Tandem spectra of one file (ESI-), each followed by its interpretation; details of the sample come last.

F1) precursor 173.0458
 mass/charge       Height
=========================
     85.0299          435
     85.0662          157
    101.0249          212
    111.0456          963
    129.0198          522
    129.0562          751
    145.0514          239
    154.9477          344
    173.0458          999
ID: C7H9O5-; most likely C7H10O5 as [M-H]-. No structure assigned. Estimated probability 0.99. Elutes at 426 s. Collision energy 30.
Annotated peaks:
  85.0299 C4H5O2- loss of C3H4O3
  85.0662 C5H9O- loss of C2O4
  101.0249 C4H5O3- loss of C3H4O2
  111.0456 C6H7O2- loss of CH2O3
  129.0198 C5H5O4- loss of C2H4O
  129.0562 C6H9O3- loss of CO2
  145.0514 C6H9O4- loss of CO
  173.0458 C7H9O5- (precursor)
Ranked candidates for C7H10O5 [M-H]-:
  2-Oxoheptanedioic acid, O=C(O)CCCCC(=O)C(=O)O, p=30%
  C=C(C(=O)O)C(O)CCC(=O)O (in silico), p=5%
  2-(2-oxoethyl)pentanedioic acid, O=CCC(CCC(=O)O)C(=O)O, p=4%
  O=C(O)CCC1OC(=O)CC1O (in silico), p=3%
  not listed, p=58%

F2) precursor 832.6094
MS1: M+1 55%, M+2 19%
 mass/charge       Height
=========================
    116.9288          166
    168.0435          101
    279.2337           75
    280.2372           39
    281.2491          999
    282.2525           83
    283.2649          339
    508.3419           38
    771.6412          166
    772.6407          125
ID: [M+HCOO]- of PC 36:1, C44H86NO8P. Estimated probability 0.97. Elutes at 427 s. Collision energy 30.
Annotated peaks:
  168.0435 C4H11NO4P-
  279.2337 C18H31O2-
  281.2491 C18H33O2-
  283.2649 C18H35O2-

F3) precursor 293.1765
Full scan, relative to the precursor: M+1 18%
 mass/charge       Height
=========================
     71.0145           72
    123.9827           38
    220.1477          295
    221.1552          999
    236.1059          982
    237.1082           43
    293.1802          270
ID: The ion is C17H25O4-. Estimated probability 1.00. Elutes at 428 s. Collision energy 30.
Annotated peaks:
  71.0145 C3H3O2-
  220.1477 C14H20O2-•
  221.1552 C14H21O2- loss of C3H4O2
  236.1059 C13H16O4-•

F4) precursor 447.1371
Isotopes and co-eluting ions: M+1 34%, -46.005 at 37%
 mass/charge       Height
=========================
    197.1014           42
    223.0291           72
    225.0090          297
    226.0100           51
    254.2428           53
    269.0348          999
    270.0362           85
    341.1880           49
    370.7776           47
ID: Not annotated. Elutes at 428 s. Collision energy 30.

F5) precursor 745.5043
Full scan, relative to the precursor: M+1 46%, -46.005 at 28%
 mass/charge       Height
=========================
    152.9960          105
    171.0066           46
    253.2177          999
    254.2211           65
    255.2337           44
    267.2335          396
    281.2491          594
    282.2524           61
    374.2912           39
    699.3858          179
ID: Level 3: PG 34:2 | C40H75O10P | [M-H]-. Only the total of carbons and double bonds is known. Elutes at 429 s. Collision energy 30.
Annotated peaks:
  152.9960 C3H6O5P-
  171.0066 C3H8O6P-
  253.2177 C16H29O2-
  255.2337 C16H31O2-
  267.2335 C17H31O2-
  281.2491 C18H33O2-

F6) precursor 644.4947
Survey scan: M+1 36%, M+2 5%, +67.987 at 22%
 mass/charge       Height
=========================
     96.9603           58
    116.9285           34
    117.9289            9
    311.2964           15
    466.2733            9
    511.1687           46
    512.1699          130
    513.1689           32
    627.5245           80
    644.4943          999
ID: No confident match or formula. Elutes at 429 s. Collision energy 30.

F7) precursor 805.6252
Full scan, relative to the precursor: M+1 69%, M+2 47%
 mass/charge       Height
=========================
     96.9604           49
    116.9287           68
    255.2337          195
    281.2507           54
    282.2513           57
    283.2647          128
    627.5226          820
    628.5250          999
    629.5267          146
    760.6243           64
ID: No annotation. Elutes at 429 s. Collision energy 30.

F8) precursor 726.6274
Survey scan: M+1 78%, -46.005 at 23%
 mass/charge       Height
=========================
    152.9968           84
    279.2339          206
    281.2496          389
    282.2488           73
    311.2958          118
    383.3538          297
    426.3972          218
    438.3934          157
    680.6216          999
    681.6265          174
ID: The ion is C43H84NO7-. Likely class: Sphingolipids. Estimated probability 1.00. Elutes at 429 s. Collision energy 30.
Annotated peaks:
  279.2339 C18H31O2-
  281.2496 C18H33O2-
  311.2958 C20H39O2-
  383.3538 C24H47O3-
  426.3972 C26H52NO3-
  680.6216 C42H82NO5- loss of CH2O2

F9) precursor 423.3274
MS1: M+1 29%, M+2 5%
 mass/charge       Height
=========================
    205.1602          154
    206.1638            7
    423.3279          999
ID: C29H43O2-; most likely C29H44O2 as [M-H]-. No structure assigned. Likely class: Benzene and substituted derivatives. Estimated probability 0.99. Elutes at 429 s. Collision energy 30.
Annotated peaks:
  205.1602 C14H21O-
  423.3279 C29H43O2- (precursor)
Ranked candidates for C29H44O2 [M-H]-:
  CC(C)(C)c1cc(Cc2cc(C(C)(C)C)cc(C(C)(C)C)c2O)c(O)c(C(C)(C)C)c1, p=21%
  Antioxidant 702, CC(C)(C)c1cc(Cc2cc(C(C)(C)C)c(O)c(C(C)(C)C)c2)cc(C(C)(C)C)c1O, p=8%
  CC(C)(C)CC(C)(C)c1ccc(O)c(Cc2cc(C(C)(C)CC(C)(C)C)ccc2O)c1, p=8%
  CC(C)(C)c1cc(O)c(Cc2c(O)cc(C(C)(C)C)cc2C(C)(C)C)c(C(C)(C)C)c1, p=4%
  not listed, p=59%

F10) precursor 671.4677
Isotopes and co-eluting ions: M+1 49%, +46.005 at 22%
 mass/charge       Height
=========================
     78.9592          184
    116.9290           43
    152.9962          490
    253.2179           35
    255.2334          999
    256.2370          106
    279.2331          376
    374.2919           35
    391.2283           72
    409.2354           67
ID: Level 3: PA 16:0_18:2 | C37H69O8P | [M-H]-. Elutes at 429 s. Collision energy 30.
Annotated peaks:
  78.9592 O3P-
  152.9962 C3H6O5P-
  255.2334 C16H31O2-
  279.2331 C18H31O2-
  391.2283 C19H36O6P-
  409.2354 C19H38O7P-

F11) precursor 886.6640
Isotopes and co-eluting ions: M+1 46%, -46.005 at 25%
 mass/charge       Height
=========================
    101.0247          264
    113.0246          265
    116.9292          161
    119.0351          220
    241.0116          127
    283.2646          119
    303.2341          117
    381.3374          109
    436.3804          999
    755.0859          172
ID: The ion is C49H92NO12-. Likely class: Sphingolipids. Estimated probability 0.98. Elutes at 429 s. Collision energy 30.
Annotated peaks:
  101.0247 C4H5O3-
  113.0246 C5H5O3-
  119.0351 C4H7O4-
  283.2646 C18H35O2-
  303.2341 C20H31O2-
  381.3374 C24H45O3-
  436.3804 C27H50NO3-

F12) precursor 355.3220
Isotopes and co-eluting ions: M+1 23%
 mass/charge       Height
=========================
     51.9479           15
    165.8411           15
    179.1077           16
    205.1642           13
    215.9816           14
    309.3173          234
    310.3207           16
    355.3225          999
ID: The ion is C22H43O3-. Likely class: Fatty Acyls. Estimated probability 1.00. Elutes at 430 s. Collision energy 30.
Annotated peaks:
  309.3173 C21H41O- loss of CH2O2
  355.3225 C22H43O3- (precursor)

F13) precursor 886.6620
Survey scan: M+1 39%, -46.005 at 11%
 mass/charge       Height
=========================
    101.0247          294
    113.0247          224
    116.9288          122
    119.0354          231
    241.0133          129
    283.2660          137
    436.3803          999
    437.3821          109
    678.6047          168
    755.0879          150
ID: The ion is C49H92NO12-. Likely class: Sphingolipids. Estimated probability 0.98. Elutes at 430 s. Collision energy 30.
Annotated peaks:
  101.0247 C4H5O3-
  113.0247 C5H5O3-
  119.0354 C4H7O4-
  283.2660 C18H35O2-
  436.3803 C27H50NO3-
  678.6047 C42H80NO5-

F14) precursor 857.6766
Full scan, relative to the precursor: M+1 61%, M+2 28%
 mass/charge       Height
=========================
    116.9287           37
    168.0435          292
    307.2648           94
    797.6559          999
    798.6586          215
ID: sphingomyelin; SM 42:2;O2; C47H93N2O6P; [M+HCOO]-. Only the total of carbons and double bonds is known. Elutes at 430 s. Collision energy 30.
Annotated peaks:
  168.0435 C4H11NO4P-
  307.2648 C20H35O2-
  797.6559 C46H90N2O6P- loss of C2H4O2

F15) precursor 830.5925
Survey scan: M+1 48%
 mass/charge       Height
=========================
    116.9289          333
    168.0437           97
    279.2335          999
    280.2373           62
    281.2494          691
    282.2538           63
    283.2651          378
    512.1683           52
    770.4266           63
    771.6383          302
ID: C45H85NO10P-; most likely C44H84NO8P as [M+HCOO]-. No structure assigned. Likely class: Glycerophospholipids. Estimated probability 0.95. Elutes at 430 s. Collision energy 30.
Annotated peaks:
  168.0437 C4H11NO4P-
  279.2335 C18H31O2-
  281.2494 C18H33O2-
  283.2651 C18H35O2-

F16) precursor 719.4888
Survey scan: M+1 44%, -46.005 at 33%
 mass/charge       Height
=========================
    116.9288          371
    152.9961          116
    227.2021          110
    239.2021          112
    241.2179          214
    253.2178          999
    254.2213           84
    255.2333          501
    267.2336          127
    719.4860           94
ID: Head-group and chain ions give phosphatidylglycerol (or its isomer BMP): PG 16:0_16:1, C38H73O10P, [M-H]-. Chain lengths come from the fragments; sn-positions and double-bond positions are open. Elutes at 430 s. Collision energy 30.
Annotated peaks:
  152.9961 C3H6O5P-
  227.2021 C14H27O2-
  239.2021 C15H27O2-
  241.2179 C15H29O2-
  253.2178 C16H29O2-
  255.2333 C16H31O2-
  267.2336 C17H31O2-
  719.4860 C38H72O10P- (precursor)

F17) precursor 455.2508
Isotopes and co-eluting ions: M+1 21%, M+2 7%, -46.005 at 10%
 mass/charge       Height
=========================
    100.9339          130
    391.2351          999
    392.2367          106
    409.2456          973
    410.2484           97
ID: Formula only (level 4): ion C20H39O11-; adduct uncertain. Elutes at 431 s. Collision energy 30.
Annotated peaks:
  391.2351 C19H35O8- loss of CH2O2 + H2O
  409.2456 C19H37O9- loss of CH2O2

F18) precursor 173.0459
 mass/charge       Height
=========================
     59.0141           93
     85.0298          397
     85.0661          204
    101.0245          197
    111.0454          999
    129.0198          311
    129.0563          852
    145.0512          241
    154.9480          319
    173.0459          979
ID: C7H9O5-; most likely C7H10O5 as [M-H]-. No structure assigned. Estimated probability 0.99. Elutes at 431 s. Collision energy 30.
Annotated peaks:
  59.0141 C2H3O2-
  85.0298 C4H5O2- loss of C3H4O3
  85.0661 C5H9O- loss of C2O4
  101.0245 C4H5O3- loss of C3H4O2
  111.0454 C6H7O2- loss of CH2O3
  129.0198 C5H5O4- loss of C2H4O
  129.0563 C6H9O3- loss of CO2
  145.0512 C6H9O4- loss of CO
  173.0459 C7H9O5- (precursor)
Ranked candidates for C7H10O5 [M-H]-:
  2-Oxoheptanedioic acid, O=C(O)CCCCC(=O)C(=O)O, p=30%
  C=C(C(=O)O)C(O)CCC(=O)O (in silico), p=5%
  2-(2-oxoethyl)pentanedioic acid, O=CCC(CCC(=O)O)C(=O)O, p=4%
  O=C(O)CCC1OC(=O)CC1O (in silico), p=3%
  not listed, p=58%

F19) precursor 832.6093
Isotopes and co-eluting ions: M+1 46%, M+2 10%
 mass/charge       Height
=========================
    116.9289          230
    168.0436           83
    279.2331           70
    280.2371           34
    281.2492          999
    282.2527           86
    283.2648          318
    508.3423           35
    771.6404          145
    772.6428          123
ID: [M+HCOO]- of PC 36:1, C44H86NO8P. Estimated probability 0.97. Elutes at 431 s. Collision energy 30.
Annotated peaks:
  168.0436 C4H11NO4P-
  279.2331 C18H31O2-
  281.2492 C18H33O2-
  283.2648 C18H35O2-

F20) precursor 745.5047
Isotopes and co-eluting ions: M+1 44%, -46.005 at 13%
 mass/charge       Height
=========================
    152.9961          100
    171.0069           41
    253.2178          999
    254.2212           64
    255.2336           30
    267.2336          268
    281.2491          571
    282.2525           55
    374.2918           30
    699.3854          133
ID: Fragments are those of a phosphatidylglycerol (or its isomer BMP). Mass fits PG 34:2, C40H75O10P, as [M-H]-. Only the total of carbons and double bonds is known. Elutes at 433 s. Collision energy 30.
Annotated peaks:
  152.9961 C3H6O5P-
  171.0069 C3H8O6P-
  253.2178 C16H29O2-
  267.2336 C17H31O2-
  281.2491 C18H33O2-

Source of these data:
Sample origin: Thermus thermophilus
MS platform: Thermo Orbitrap Exploris 120
Preparation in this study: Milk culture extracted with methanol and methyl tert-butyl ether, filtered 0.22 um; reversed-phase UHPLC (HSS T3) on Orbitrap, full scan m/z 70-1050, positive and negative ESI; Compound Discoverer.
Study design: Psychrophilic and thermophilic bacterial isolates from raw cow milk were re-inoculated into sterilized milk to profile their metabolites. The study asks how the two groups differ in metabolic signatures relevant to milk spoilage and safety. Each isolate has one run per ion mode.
Run details: material: sterilized milk culture; strain: isolate AR1; method: negative ion mode; group: thermophile; treatment: thermophilic isolate inoculated, 55 C for 48 hours
Title: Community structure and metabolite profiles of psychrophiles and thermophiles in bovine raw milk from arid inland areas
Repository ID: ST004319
